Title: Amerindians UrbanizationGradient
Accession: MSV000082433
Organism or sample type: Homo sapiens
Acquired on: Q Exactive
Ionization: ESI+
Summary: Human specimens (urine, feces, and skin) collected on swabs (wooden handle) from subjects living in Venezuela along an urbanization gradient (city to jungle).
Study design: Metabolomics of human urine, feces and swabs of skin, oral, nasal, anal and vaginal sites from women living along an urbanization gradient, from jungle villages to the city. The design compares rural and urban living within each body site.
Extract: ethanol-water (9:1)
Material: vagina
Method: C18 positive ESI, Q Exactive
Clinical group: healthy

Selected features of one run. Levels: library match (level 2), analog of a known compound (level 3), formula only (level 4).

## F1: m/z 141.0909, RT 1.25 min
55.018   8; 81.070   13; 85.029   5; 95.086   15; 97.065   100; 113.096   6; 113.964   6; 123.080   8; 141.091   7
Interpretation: Composition C8H13O2+; not identified further. Estimated probability 1.00.
Fragment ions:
- 55.018 = C3H3O+ loss of C5H10O
- 81.070 = C6H9+ loss of C2H4O2
- 85.029 = C4H5O2+ loss of C4H8
- 95.086 = C7H11+ loss of CH2O2
- 97.065 = C6H9O+ loss of C2H4O
- 113.096 = C7H13O+ loss of CO
- 141.091 = C8H13O2+ precursor

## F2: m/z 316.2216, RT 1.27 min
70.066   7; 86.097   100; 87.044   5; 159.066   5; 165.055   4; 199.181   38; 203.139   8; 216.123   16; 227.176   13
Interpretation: Ion C15H30N3O4+, likely [M+H]+ of C15H29N3O4; structure open. Likely class: Polypeptides. Estimated probability 0.97.
Candidates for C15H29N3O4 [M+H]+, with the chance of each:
- Ile-Ile-Ala, CCC(C)C(N)C(=O)NC(C(=O)NC(C)C(=O)O)C(C)CC, p=0.09
- Leu-Leu-Ala, CC(C)CC(N)C(=O)NC(CC(C)C)C(=O)NC(C)C(=O)O, p=0.06
- Ile-Leu-Ala, CCC(C)C(N)C(=O)NC(CC(C)C)C(=O)NC(C)C(=O)O, p=0.06
- Leu-Ile-Ala, CCC(C)C(NC(=O)C(N)CC(C)C)C(=O)NC(C)C(=O)O, p=0.05
- not listed, p=0.74
Fragment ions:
- 70.066 = C4H8N+
- 86.097 = C5H12N+
- 87.044 = C4H7O2+
- 159.066 = C7H11O4+ loss of C8H19N3
- 165.055 = C9H9O3+ loss of C6H21N3O
- 199.181 = C11H23N2O+ loss of C4H7NO3
- 203.139 = C9H19N2O3+ loss of C6H11NO
- 216.123 = C10H18NO4+ loss of C5H12N2
- 227.176 = C12H23N2O2+ loss of C3H7NO2

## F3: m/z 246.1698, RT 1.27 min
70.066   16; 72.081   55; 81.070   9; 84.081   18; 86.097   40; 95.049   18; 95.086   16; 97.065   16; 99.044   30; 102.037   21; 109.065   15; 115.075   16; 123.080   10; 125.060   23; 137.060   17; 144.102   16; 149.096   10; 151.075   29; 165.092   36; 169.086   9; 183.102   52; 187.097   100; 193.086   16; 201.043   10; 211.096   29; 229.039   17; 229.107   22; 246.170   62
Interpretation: Composition C12H24NO4+; not identified further. Estimated probability 0.92.
Fragment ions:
- 70.066 = C4H8N+ loss of C8H16O4
- 72.081 = C4H10N+ loss of C8H14O4
- 81.070 = C6H9+ loss of C6H15NO4
- 84.081 = C5H10N+ loss of C7H14O4
- 86.097 = C5H12N+ loss of C7H12O4
- 95.049 = C6H7O+ loss of C6H17NO3
- 95.086 = C7H11+ loss of C5H13NO4
- 97.065 = C6H9O+ loss of C6H15NO3
- 99.044 = C5H7O2+ loss of C7H17NO2
- 109.065 = C7H9O+ loss of C5H15NO3
- 115.075 = C6H11O2+ loss of C6H13NO2
- 125.060 = C7H9O2+ loss of C5H15NO2
- 144.102 = C7H14NO2+ loss of C5H10O2
- 149.096 = C10H13O+ loss of C2H11NO3
- 151.075 = C9H11O2+ loss of C3H13NO2
- 165.092 = C10H13O2+ loss of C2H11NO2
- 169.086 = C9H13O3+ loss of C3H11NO
- 183.102 = C10H15O3+ loss of C2H9NO
- 187.097 = C9H15O4+ loss of C3H9N
- 246.170 = C12H24NO4+ precursor

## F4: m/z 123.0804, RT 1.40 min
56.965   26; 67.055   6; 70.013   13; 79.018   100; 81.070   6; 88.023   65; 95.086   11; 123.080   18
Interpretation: Ion C8H11O+, likely [M+H]+ of C8H10O; structure open. Estimated probability 0.98.
Fragment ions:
- 67.055 = C5H7+ loss of C3H4O
- 79.018 = C5H3O+ loss of C3H8
- 81.070 = C6H9+ loss of C2H2O
- 95.086 = C7H11+ loss of CO

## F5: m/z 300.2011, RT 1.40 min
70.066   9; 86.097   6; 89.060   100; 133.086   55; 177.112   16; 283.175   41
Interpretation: Best structure, with high confidence: Hexaethylene glycol, OCCOCCOCCOCCOCCOCCO (C12H26O7, [M+NH4]+). Likely class: Organooxygen compounds. Estimated probability 0.93.
Candidates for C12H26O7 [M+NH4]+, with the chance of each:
- Hexaethylene glycol, OCCOCCOCCOCCOCCOCCO, p=0.93
- not listed, p=0.07
Fragment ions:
- 89.060 = C4H9O2+ (piece *CCOCCO)
- 283.175 = C12H27O7+ loss of NH3

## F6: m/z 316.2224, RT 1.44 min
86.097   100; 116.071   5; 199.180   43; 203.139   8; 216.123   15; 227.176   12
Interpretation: Ion C15H30N3O4+, likely [M+H]+ of C15H29N3O4; structure open. Likely class: Polypeptides. Estimated probability 0.98.
Candidates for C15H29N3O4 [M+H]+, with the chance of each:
- Ile-Ile-Ala, CCC(C)C(N)C(=O)NC(C(=O)NC(C)C(=O)O)C(C)CC, p=0.09
- Leu-Leu-Ala, CC(C)CC(N)C(=O)NC(CC(C)C)C(=O)NC(C)C(=O)O, p=0.06
- Ile-Leu-Ala, CCC(C)C(N)C(=O)NC(CC(C)C)C(=O)NC(C)C(=O)O, p=0.06
- Leu-Ile-Ala, CCC(C)C(NC(=O)C(N)CC(C)C)C(=O)NC(C)C(=O)O, p=0.05
- not listed, p=0.74
Fragment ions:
- 86.097 = C5H12N+
- 116.071 = C5H10NO2+
- 199.180 = C11H23N2O+ loss of C4H7NO3
- 203.139 = C9H19N2O3+ loss of C6H11NO
- 216.123 = C10H18NO4+ loss of C5H12N2
- 227.176 = C12H23N2O2+ loss of C3H7NO2

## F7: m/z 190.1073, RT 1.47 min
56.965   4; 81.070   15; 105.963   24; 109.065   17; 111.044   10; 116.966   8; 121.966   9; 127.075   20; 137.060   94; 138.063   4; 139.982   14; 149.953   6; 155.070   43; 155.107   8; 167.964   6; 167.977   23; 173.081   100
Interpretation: Ion C8H16NO4+, likely [M+NH4]+ of C8H12O4; structure open. Estimated probability 0.94.
Fragment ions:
- 81.070 = C6H9+ loss of C2H7NO4
- 109.065 = C7H9O+ loss of CH7NO3
- 111.044 = C6H7O2+ loss of C2H9NO2
- 127.075 = C7H11O2+ loss of CH5NO2
- 137.060 = C8H9O2+ loss of 2 H2O + NH3
- 155.070 = C8H11O3+ loss of H2O + NH3
- 173.081 = C8H13O4+ loss of NH3

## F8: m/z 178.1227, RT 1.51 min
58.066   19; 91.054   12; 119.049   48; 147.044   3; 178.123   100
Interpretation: Composition C11H16NO+; not identified further. Likely class: Benzene and substituted derivatives. Estimated probability 1.00.
Candidates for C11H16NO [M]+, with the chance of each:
- (3-formylphenyl)methyl-trimethylazanium, C[N+](C)(C)Cc1cccc(C=O)c1, p=0.30
- (2-formylphenyl)methyl-trimethylazanium, C[N+](C)(C)Cc1ccccc1C=O, p=0.27
- trimethyl(phenacyl)azanium, C[N+](C)(C)CC(=O)c1ccccc1, p=0.16
- (4-formylphenyl)methyl-trimethylazanium, C[N+](C)(C)Cc1ccc(C=O)cc1, p=0.04
- not listed, p=0.23
Fragment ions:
- 58.066 = C3H8N+ loss of C8H8O
- 91.054 = C7H7+ loss of C4H9NO
- 119.049 = C8H7O+ loss of C3H9N
- 178.123 = C11H16NO+ precursor

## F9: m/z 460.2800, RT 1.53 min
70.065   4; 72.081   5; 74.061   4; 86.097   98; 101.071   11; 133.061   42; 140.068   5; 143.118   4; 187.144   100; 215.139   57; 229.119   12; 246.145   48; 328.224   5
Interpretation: Ion C20H38N5O7+, likely [M+H]+ of C20H37N5O7; structure open. Estimated probability 0.95.
Fragment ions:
- 70.065 = C4H8N+
- 72.081 = C4H10N+
- 74.061 = C3H8NO+
- 86.097 = C5H12N+
- 101.071 = C4H9N2O+
- 133.061 = C4H9N2O3+
- 143.118 = C7H15N2O+
- 187.144 = C9H19N2O2+
- 215.139 = C10H19N2O3+
- 229.119 = C10H17N2O4+
- 246.145 = C10H20N3O4+
- 328.224 = C16H30N3O4+ loss of C4H8N2O3

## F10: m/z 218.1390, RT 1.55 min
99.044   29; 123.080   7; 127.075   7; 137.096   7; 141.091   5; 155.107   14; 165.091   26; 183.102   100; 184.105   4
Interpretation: Ion C10H20NO4+, likely [M+NH4]+ of C10H16O4; structure open. Estimated probability 0.99.
Candidates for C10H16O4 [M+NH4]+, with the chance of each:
- 6,9-dioxo-decanoic acid, CC(=O)CCC(=O)CCCCC(=O)O, p=0.18
- not listed, p=0.82
Fragment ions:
- 99.044 = C5H7O2+ loss of C5H13NO2
- 127.075 = C7H11O2+ loss of C3H9NO2
- 137.096 = C9H13O+ loss of CH7NO3
- 141.091 = C8H13O2+ loss of C2H7NO2
- 155.107 = C9H15O2+ loss of CH5NO2
- 165.091 = C10H13O2+ loss of 2 H2O + NH3
- 183.102 = C10H15O3+ loss of H2O + NH3

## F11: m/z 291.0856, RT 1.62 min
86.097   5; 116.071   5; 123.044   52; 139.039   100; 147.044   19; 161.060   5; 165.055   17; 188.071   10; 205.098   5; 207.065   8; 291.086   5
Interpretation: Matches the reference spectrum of epicatechin. Formula C15H14O6, ion [M+H]+, structure Oc1cc(O)c2c(c1)OC(c1ccc(O)c(O)c1)C(O)C2. The spectrum does not separate it from 3`,4,4`,5,7-Pentahydroxyflavan (Oc1cc(O)c2c(c1)OC(c1ccc(O)c(O)c1)CC2O). Class: Flavonoids.
Fragment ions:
- 123.044 = C7H7O2+ loss of C8H8O4
- 139.039 = C7H7O3+ loss of C8H8O3
- 147.044 = C9H7O2+ loss of C6H8O4
- 161.060 = C10H9O2+ loss of C5H6O4
- 165.055 = C9H9O3+ loss of C6H6O3
- 207.065 = C11H11O4+ loss of C4H4O2
- 291.086 = C15H15O6+ precursor

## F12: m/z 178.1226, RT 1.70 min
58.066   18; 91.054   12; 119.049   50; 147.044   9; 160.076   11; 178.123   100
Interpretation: Composition C11H16NO+; not identified further. Estimated probability 1.00.
Candidates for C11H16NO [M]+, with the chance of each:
- (2-formylphenyl)methyl-trimethylazanium, C[N+](C)(C)Cc1ccccc1C=O, p=0.16
- trimethyl(phenacyl)azanium, C[N+](C)(C)CC(=O)c1ccccc1, p=0.09
- (3-formylphenyl)methyl-trimethylazanium, C[N+](C)(C)Cc1cccc(C=O)c1, p=0.06
- not listed, p=0.69
Fragment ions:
- 58.066 = C3H8N+ loss of C8H8O
- 91.054 = C7H7+ loss of C4H9NO
- 119.049 = C8H7O+ loss of C3H9N
- 178.123 = C11H16NO+ precursor

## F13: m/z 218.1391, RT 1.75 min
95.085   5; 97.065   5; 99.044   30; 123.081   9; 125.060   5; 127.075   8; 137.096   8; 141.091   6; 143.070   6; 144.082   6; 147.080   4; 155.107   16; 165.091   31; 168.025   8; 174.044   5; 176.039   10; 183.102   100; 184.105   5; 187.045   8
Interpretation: Ion C10H20NO4+, likely [M+NH4]+ of C10H16O4; structure open. Estimated probability 0.96.
Candidates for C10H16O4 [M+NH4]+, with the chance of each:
- 6,9-dioxo-decanoic acid, CC(=O)CCC(=O)CCCCC(=O)O, p=0.17
- not listed, p=0.83
Fragment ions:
- 95.085 = C7H11+ loss of C3H9NO4
- 97.065 = C6H9O+ loss of C4H11NO3
- 99.044 = C5H7O2+ loss of C5H13NO2
- 125.060 = C7H9O2+ loss of C3H11NO2
- 127.075 = C7H11O2+ loss of C3H9NO2
- 137.096 = C9H13O+ loss of CH7NO3
- 141.091 = C8H13O2+ loss of C2H7NO2
- 143.070 = C7H11O3+ loss of C3H9NO
- 147.080 = C10H11O+ loss of H9NO3
- 155.107 = C9H15O2+ loss of CH5NO2
- 165.091 = C10H13O2+ loss of 2 H2O + NH3
- 183.102 = C10H15O3+ loss of H2O + NH3

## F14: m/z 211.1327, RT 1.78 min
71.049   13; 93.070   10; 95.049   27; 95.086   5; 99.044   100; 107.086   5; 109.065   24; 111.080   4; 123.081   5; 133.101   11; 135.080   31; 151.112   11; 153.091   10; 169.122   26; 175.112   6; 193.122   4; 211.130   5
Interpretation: Composition C12H19O3+; not identified further. Estimated probability 1.00.
Fragment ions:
- 71.049 = C4H7O+ loss of C8H12O2
- 93.070 = C7H9+ loss of C5H10O3
- 95.049 = C6H7O+ loss of C6H12O2
- 95.086 = C7H11+ loss of C5H8O3
- 99.044 = C5H7O2+ loss of C7H12O
- 107.086 = C8H11+ loss of C4H8O3
- 109.065 = C7H9O+ loss of C5H10O2
- 111.080 = C7H11O+ loss of C5H8O2
- 135.080 = C9H11O+ loss of C3H8O2
- 151.112 = C10H15O+ loss of C2H4O2
- 153.091 = C9H13O2+ loss of C3H6O
- 169.122 = C10H17O2+ loss of C2H2O
- 175.112 = C12H15O+ loss of 2 H2O
- 193.122 = C12H17O2+ loss of H2O

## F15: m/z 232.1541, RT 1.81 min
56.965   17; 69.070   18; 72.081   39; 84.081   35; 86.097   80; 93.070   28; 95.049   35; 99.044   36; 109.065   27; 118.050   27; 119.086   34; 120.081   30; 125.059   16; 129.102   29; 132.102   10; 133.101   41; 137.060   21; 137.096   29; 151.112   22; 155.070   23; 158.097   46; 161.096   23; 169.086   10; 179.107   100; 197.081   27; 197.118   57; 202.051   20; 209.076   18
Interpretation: Composition C11H22NO4+; not identified further. Estimated probability 0.91.
Fragment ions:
- 69.070 = C5H9+ loss of C6H13NO4
- 93.070 = C7H9+ loss of C4H13NO4
- 95.049 = C6H7O+ loss of C5H15NO3
- 99.044 = C5H7O2+ loss of C6H15NO2
- 109.065 = C7H9O+ loss of C4H13NO3
- 119.086 = C9H11+ loss of C2H11NO4
- 125.059 = C7H9O2+ loss of C4H13NO2
- 137.060 = C8H9O2+ loss of C3H13NO2
- 137.096 = C9H13O+ loss of C2H9NO3
- 151.112 = C10H15O+ loss of CH7NO3
- 155.070 = C8H11O3+ loss of C3H11NO
- 161.096 = C11H13O+ loss of H9NO3
- 169.086 = C9H13O3+ loss of C2H9NO
- 179.107 = C11H15O2+ loss of 2 H2O + NH3
- 197.118 = C11H17O3+ loss of H2O + NH3

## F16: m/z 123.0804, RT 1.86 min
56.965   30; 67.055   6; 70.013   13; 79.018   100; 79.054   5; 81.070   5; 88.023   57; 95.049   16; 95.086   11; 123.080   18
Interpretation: Ion C8H11O+, likely [M+H]+ of C8H10O; structure open. Estimated probability 0.98.
Fragment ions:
- 67.055 = C5H7+ loss of C3H4O
- 79.018 = C5H3O+ loss of C3H8
- 79.054 = C6H7+ loss of C2H4O
- 81.070 = C6H9+ loss of C2H2O
- 95.049 = C6H7O+ loss of C2H4
- 95.086 = C7H11+ loss of CO

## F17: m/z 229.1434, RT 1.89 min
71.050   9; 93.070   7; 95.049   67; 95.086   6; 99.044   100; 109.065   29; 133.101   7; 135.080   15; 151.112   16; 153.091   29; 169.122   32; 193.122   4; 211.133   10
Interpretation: Ion C12H21O4+, likely [M+H]+ of C12H20O4; structure open. Estimated probability 0.96.
Fragment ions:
- 71.050 = C4H7O+ loss of C8H14O3
- 93.070 = C7H9+ loss of C5H12O4
- 95.049 = C6H7O+ loss of C6H14O3
- 95.086 = C7H11+ loss of C5H10O4
- 99.044 = C5H7O2+ loss of C7H14O2
- 109.065 = C7H9O+ loss of C5H12O3
- 135.080 = C9H11O+ loss of C3H10O3
- 151.112 = C10H15O+ loss of C2H6O3
- 153.091 = C9H13O2+ loss of C3H8O2
- 169.122 = C10H17O2+ loss of C2H4O2
- 193.122 = C12H17O2+ loss of 2 H2O
- 211.133 = C12H19O3+ loss of H2O

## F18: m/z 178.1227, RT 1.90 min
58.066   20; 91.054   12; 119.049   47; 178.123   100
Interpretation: Composition C11H16NO+; not identified further. Estimated probability 1.00.
Candidates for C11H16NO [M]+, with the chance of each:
- (2-formylphenyl)methyl-trimethylazanium, C[N+](C)(C)Cc1ccccc1C=O, p=0.16
- trimethyl(phenacyl)azanium, C[N+](C)(C)CC(=O)c1ccccc1, p=0.09
- (3-formylphenyl)methyl-trimethylazanium, C[N+](C)(C)Cc1cccc(C=O)c1, p=0.06
- not listed, p=0.69
Fragment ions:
- 58.066 = C3H8N+ loss of C8H8O
- 91.054 = C7H7+ loss of C4H9NO
- 119.049 = C8H7O+ loss of C3H9N
- 178.123 = C11H16NO+ precursor

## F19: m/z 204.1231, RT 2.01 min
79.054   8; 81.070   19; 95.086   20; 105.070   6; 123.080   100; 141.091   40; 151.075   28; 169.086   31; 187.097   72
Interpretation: Composition C9H18NO4+; not identified further. Estimated probability 1.00.
Fragment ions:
- 79.054 = C6H7+ loss of C3H11NO4
- 81.070 = C6H9+ loss of C3H9NO4
- 95.086 = C7H11+ loss of C2H7NO4
- 105.070 = C8H9+ loss of CH9NO4
- 141.091 = C8H13O2+ loss of CH5NO2
- 151.075 = C9H11O2+ loss of 2 H2O + NH3
- 169.086 = C9H13O3+ loss of H2O + NH3
- 187.097 = C9H15O4+ loss of NH3

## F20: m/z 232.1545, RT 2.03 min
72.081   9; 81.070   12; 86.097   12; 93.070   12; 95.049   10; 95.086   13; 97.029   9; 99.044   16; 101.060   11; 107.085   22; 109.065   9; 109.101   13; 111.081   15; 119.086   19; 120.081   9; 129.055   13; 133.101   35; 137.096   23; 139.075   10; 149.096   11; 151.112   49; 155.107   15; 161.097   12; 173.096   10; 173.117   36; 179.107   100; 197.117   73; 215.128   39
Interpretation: Composition C11H22NO4+; not identified further. Estimated probability 1.00.
Fragment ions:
- 81.070 = C6H9+ loss of C5H13NO4
- 93.070 = C7H9+ loss of C4H13NO4
- 95.049 = C6H7O+ loss of C5H15NO3
- 95.086 = C7H11+ loss of C4H11NO4
- 97.029 = C5H5O2+ loss of C6H17NO2
- 99.044 = C5H7O2+ loss of C6H15NO2
- 101.060 = C5H9O2+ loss of C6H13NO2
- 107.085 = C8H11+ loss of C3H11NO4
- 109.065 = C7H9O+ loss of C4H13NO3
- 109.101 = C8H13+ loss of C3H9NO4
- 111.081 = C7H11O+ loss of C4H11NO3
- 119.086 = C9H11+ loss of C2H11NO4
- 129.055 = C6H9O3+ loss of C5H13NO
- 137.096 = C9H13O+ loss of C2H9NO3
- 139.075 = C8H11O2+ loss of C3H11NO2
- 149.096 = C10H13O+ loss of CH9NO3
- 151.112 = C10H15O+ loss of CH7NO3
- 155.107 = C9H15O2+ loss of C2H7NO2
- 161.097 = C11H13O+ loss of H9NO3
- 173.117 = C9H17O3+ loss of C2H5NO
- 179.107 = C11H15O2+ loss of 2 H2O + NH3
- 197.117 = C11H17O3+ loss of H2O + NH3
- 215.128 = C11H19O4+ loss of NH3
